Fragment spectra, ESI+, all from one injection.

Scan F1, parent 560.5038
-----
> 560.5038,100 C36H66NO3+ (precursor)
> 151.0754,17 C9H11O2+
> 149.0598,12 C9H9O2+
> 163.0753,6 C10H11O2+
> 147.0441,5 C9H7O2+
> 177.0910,4 C11H13O2+
> 525.4668,4 C36H61O2+ (H2O + NH3 lost)
> 137.0596,4 C8H9O2+
> 175.0755,2 C11H11O2+
> 543.4752,2 C36H63O3+ (NH3 lost)
-----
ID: The ion is C36H66NO3+. Confidence 0.98. Observed at 7.8 min.

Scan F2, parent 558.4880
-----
> 558.4883,100 C36H64NO3+ (precursor)
> 149.0598,18 C9H9O2+
> 151.0754,12 C9H11O2+
> 163.0755,9 C10H11O2+
> 541.4620,9 C36H61O3+ (NH3 lost)
> 177.0913,5 C11H13O2+
> 523.4521,2 C36H59O2+ (H2O + NH3 lost)
> 191.1057,2
> 159.0802,2 C11H11O+
> 81.0704,1 C6H9+
-----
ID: Ion formula probably C36H64NO3+. Confidence 0.88. Observed at 7.8 min.

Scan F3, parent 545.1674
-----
> 207.0652,100 C11H11O4+
> 177.0547,83 C10H9O3+
> 175.0389,20 C10H7O3+
> 145.0283,8 C9H5O2+
> 337.1772,3
> 337.2130,2
-----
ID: The ion is C27H29O12+. Confidence 0.99. Observed at 6.2 min.

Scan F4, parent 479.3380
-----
> 461.3259,100 C28H45O5+ (H2O lost)
> 479.3383,27 C28H47O6+ (precursor)
> 237.1124,10 C13H17O4+
> 249.1125,9 C14H17O4+
> 443.3168,8 C28H43O4+ (2 H2O lost)
> 223.0970,6 C12H15O4+
> 337.2307,5
> 195.0659,5 C10H11O4+
> 319.1898,3
> 265.1432,3
-----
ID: The ion is C28H47O6+. Confidence 0.96. Observed at 6.5 min.

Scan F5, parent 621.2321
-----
> 621.2308,100 C32H38NaO11+ (precursor)
> 427.1725,65 C22H28NaO7+
> 337.1675,10
> 337.2065,8
> 337.1278,5
> 495.5400,5
> 57.9055,4
> 82.0151,4
> 57.9087,4
-----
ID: Ion C32H38NaO11+, likely [M+Na]+ of C32H38O11; structure open. This ion alone may not settle the call. Confidence 0.92. Observed at 6.5 min.

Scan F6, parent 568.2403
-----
> 257.1172,100 C16H17O3+
> 269.1172,38 C17H17O3+
> 115.0393,25 C5H7O3+
> 133.0496,25 C5H9O4+
> 299.1278,24 C18H19O4+
> 97.0288,11 C5H5O2+
> 87.0446,11 C4H7O2+
> 85.0290,8 C4H5O2+
> 69.0342,7 C4H5O+
> 249.1125,6 C14H17O4+
-----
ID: Ion C27H38NO12+, likely [M+NH4]+ of C27H34O12; structure open. Confidence 0.96. Observed at 5.8 min.

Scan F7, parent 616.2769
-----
> 177.0547,100 C10H9O3+
> 167.0703,40 C9H11O3+
> 355.1525,16 C21H23O5+
> 193.0862,16 C11H13O3+
> 405.1923,15 C22H29O7+
> 337.2175,11 C23H29O2+
> 163.0755,10 C10H11O2+
> 145.0284,8 C9H5O2+
> 337.1743,7
> 580.4091,6
-----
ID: Ion C32H42NO11+, likely [M+NH4]+ of C32H38O11; structure open. Class: Dibenzylbutane lignans. Confidence 0.97. Observed at 6.5 min.
Structure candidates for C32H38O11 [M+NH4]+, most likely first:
- COc1cc(C=CC(=O)OCC(Cc2cc(OC)c(O)c(OC)c2)C(CO)Cc2cc(OC)c(O)c(OC)c2)ccc1O (in silico) (16%)
- other (84%)

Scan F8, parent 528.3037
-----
> 129.1277,100 C8H17O+
> 111.1173,61 C8H15+
> 217.1802,20 C12H25O3+
> 199.1691,19 C12H23O2+
> 115.0391,18 C5H7O3+
> 133.0496,16 C5H9O4+
> 89.0604,15 C4H9O2+
> 69.0708,10 C5H9+
> 87.0444,5 C4H7O2+
> 249.2233,5
-----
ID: Ion C23H46NO12+, likely [M+NH4]+ of C23H42O12; structure open. Class: Fatty Acyls. Confidence 0.95. Observed at 5.8 min.

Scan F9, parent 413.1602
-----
> 413.1596,100 C23H25O7+ (precursor)
> 395.1488,94 C23H23O6+ (H2O lost)
> 381.1329,65 C22H21O6+ (CH4O lost)
> 363.1224,63 C22H19O5+ (CH6O2 lost)
> 385.1646,28 C22H25O6+ (CO lost)
> 353.1393,18 C21H21O5+ (C2H4O2 lost)
> 367.1151,18
> 231.0661,18 C13H11O4+
> 369.1711,16 C22H25O5+ (CO2 lost)
> 371.1499,16 C21H23O6+ (C2H2O lost)
-----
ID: The ion is C23H25O7+. Confidence 0.98. Observed at 5.9 min.

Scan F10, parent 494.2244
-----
> 129.0184,100 C5H5O4+
> 123.1171,65 C9H15+
> 151.1119,57 C10H15O+
> 145.0497,46 C6H9O4+
> 85.0290,39 C4H5O2+
> 127.0391,32 C6H7O3+
> 97.0289,27 C5H5O2+
> 111.0080,23 C5H3O3+
> 147.0289,14 C5H7O5+
> 69.0706,14 C5H9+
-----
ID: Ion C21H36NO12+, likely [M+NH4]+ of C21H32O12; structure open. Confidence 0.98. Observed at 5.7 min.

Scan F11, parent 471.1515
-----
> 177.0547,100 C10H9O3+
> 339.1075,23 C16H19O8+
> 115.0391,11 C5H7O3+
> 87.0445,11 C4H7O2+
> 97.0287,9 C5H5O2+
> 69.0343,8 C4H5O+
> 133.0497,7 C5H9O4+
> 85.0291,6 C4H5O2+
> 195.0659,5 C10H11O4+
> 145.0282,4
-----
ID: The ion is C21H27O12+. Class: Cinnamic acids and derivatives. Confidence 1.00. Observed at 5.6 min.

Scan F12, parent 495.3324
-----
> 459.3107,100 C28H43O5+ (2 H2O lost)
> 495.3325,21 C28H47O7+ (precursor)
> 477.3207,17 C28H45O6+ (H2O lost)
> 415.3205,14 C27H43O3+ (CH4O4 lost)
> 223.0958,6 C12H15O4+
> 441.3001,6 C28H41O4+ (3 H2O lost)
> 361.2374,6 C22H33O4+
> 237.1123,5 C13H17O4+
> 249.1121,4 C14H17O4+
> 195.0647,3
-----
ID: Ion formula probably C28H47O7+. Confidence 0.68. Observed at 5.7 min.

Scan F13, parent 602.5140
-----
> 602.5142,100 C38H68NO4+ (precursor)
> 151.0753,14 C9H11O2+
> 149.0596,10 C9H9O2+
> 567.4779,9 C38H63O3+ (H2O + NH3 lost)
> 163.0754,5 C10H11O2+
> 177.0914,4 C11H13O2+
> 147.0441,3 C9H7O2+
> 549.4631,3
> 137.0598,2 C8H9O2+
> 191.1065,2 C12H15O2+
-----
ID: The ion is C38H68NO4+. Confidence 0.95. Observed at 7.8 min.

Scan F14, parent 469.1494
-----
> 147.0441,100 C9H7O2+
> 177.0546,84 C10H9O3+
> 111.0444,10 C6H7O2+
> 145.0284,9 C9H5O2+
> 257.0807,4
> 469.1497,3 C25H25O9+ (precursor)
> 119.0494,2
-----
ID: The ion is C25H25O9+. Class: Cinnamic acids and derivatives. Confidence 0.99. Observed at 7.3 min.

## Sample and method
Species: Cinnamomum verum
MS platform: Orbitrap Fusion
Setting: botanical garden, adult live plants
Material: leaf
Title: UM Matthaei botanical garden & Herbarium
